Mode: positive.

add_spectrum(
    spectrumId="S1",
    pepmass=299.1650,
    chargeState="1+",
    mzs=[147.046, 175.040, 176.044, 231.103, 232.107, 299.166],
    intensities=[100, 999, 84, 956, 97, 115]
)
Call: Composition C19H23O3+; not identified further. (p = 1.00). RT 487 s.
Assigned peaks: 175.040: C10H7O3+; 231.103: C14H15O3+ (loss of C5H8); 299.166: C19H23O3+ precursor

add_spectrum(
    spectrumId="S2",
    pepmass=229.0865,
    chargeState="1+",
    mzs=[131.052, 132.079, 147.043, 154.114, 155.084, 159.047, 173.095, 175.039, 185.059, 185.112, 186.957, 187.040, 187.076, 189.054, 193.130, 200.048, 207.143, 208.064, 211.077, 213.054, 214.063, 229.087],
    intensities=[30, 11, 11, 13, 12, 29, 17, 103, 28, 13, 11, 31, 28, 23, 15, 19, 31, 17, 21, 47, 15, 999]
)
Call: Composition C14H13O3+; not identified further. Likely class: Coumarins and derivatives. (p = 1.00). RT 508 s.
Assigned peaks: 147.043: C9H7O2+ (loss of C5H6O); 155.084: C12H11+ (loss of C2H2O3); 173.095: C12H13O+ (loss of C2O2); 175.039: C10H7O3+ (loss of C4H6); 185.059: C12H9O2+ (loss of C2H4O); 187.076: C12H11O2+ (loss of C2H2O); 189.054: C11H9O3+ (loss of C3H4); 200.048: C12H8O3+•; 213.054: C13H9O3+ (loss of CH4); 214.063: C13H10O3+•; 229.087: C14H13O3+ precursor
Chance of each structure: 0.09 2-prop-1-en-2-yl-2,3-dihydrofuro[2,3-g]chromen-6-one, C=C(C)C1Cc2cc3oc(=O)ccc3cc2O1 as [M+H]+; 0.06 Marmesin, CC(C)(O)C1Cc2cc3ccc(=O)oc3cc2O1 as [M+H-H2O]+; 0.85 something else

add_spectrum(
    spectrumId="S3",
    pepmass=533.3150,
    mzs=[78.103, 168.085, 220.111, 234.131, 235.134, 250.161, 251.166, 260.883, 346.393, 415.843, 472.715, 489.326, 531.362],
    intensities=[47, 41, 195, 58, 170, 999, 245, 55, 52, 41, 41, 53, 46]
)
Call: No confident match or formula. RT 580 s.

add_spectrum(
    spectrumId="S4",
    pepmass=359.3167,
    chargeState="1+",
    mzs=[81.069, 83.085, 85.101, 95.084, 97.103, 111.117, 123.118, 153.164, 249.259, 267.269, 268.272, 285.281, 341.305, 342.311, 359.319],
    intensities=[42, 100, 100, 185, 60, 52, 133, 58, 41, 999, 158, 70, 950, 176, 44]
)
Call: Composition C21H43O4+; not identified further. (p = 1.00). RT 622 s.
Assigned peaks: 81.069: C6H9+; 83.085: C6H11+; 85.101: C6H13+; 95.084: C7H11+; 111.117: C8H15+; 153.164: C11H21+; 249.259: C18H33+; 267.269: C18H35O+ (loss of C3H8O3); 341.305: C21H41O3+ (loss of H2O); 359.319: C21H43O4+ precursor

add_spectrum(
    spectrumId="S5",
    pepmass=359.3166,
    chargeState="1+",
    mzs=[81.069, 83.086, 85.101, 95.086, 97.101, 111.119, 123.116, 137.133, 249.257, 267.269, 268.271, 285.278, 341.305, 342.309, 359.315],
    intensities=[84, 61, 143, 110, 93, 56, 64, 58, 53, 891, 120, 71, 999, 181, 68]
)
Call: Composition C21H43O4+; not identified further. (p = 1.00). RT 623 s.
Assigned peaks: 81.069: C6H9+; 83.086: C6H11+; 85.101: C6H13+; 95.086: C7H11+; 97.101: C7H13+; 123.116: C9H15+; 137.133: C10H17+; 249.257: C18H33+; 267.269: C18H35O+ (loss of C3H8O3); 285.278: C18H37O2+ (loss of C3H6O2); 341.305: C21H41O3+ (loss of H2O); 359.315: C21H43O4+ precursor

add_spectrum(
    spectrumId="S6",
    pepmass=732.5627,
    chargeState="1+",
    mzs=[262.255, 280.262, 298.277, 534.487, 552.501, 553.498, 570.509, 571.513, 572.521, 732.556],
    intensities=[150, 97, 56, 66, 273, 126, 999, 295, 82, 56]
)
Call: C40H78NO10+; most likely C40H77NO10 as [M+H]+. No structure assigned. (p = 0.95). RT 675 s.
Assigned peaks: 280.262: C18H34NO+; 534.487: C34H64NO3+; 552.501: C34H66NO4+; 553.498: C38H65O2+; 570.509: C34H68NO5+; 572.521: C34H70NO5+; 732.556: C40H78NO10+ precursor

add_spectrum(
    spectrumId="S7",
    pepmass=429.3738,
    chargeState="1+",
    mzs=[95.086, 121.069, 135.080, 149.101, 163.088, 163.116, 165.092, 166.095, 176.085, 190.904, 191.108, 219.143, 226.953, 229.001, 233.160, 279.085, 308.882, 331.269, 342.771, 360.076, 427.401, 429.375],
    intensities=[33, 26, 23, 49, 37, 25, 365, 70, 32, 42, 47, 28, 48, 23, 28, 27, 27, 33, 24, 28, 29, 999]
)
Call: Composition C29H49O2+; not identified further. (p = 0.99). RT 766 s.
Assigned peaks: 95.086: C7H11+; 135.080: C9H11O+; 165.092: C10H13O2+; 429.375: C29H49O2+ precursor

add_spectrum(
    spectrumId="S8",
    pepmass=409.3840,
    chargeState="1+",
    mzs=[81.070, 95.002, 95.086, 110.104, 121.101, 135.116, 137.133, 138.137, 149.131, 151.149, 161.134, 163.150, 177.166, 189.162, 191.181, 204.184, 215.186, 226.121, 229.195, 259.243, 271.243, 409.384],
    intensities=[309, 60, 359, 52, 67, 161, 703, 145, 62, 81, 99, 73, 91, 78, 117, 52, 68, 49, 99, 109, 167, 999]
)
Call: Composition C30H49+; not identified further. (p = 0.90). RT 776 s.
Assigned peaks: 81.070: C6H9+; 95.086: C7H11+; 121.101: C9H13+; 135.116: C10H15+; 137.133: C10H17+; 229.195: C17H25+; 259.243: C19H31+; 271.243: C20H31+; 409.384: C30H49+ precursor

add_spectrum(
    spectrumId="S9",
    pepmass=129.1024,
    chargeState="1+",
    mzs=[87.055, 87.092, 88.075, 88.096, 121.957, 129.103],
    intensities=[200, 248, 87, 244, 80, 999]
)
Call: Composition C6H13N2O+; not identified further. (p = 0.91). RT 877 s.
Assigned peaks: 87.055: C3H7N2O+ (loss of C3H6); 87.092: C4H11N2+ (loss of C2H2O); 88.075: C4H10NO+ (loss of C2H3N); 129.103: C6H13N2O+ precursor

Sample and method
Source: Citrus sinensis
Instrument: maXis 4G
Preparation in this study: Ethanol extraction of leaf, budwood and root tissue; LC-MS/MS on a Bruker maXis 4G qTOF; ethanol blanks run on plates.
Genotype: rootstock Swingle
Setting: orchard grove
Disease rating: 1
Extract: ethanol
Material: Leaf
Strain: Hamlin scion
Project: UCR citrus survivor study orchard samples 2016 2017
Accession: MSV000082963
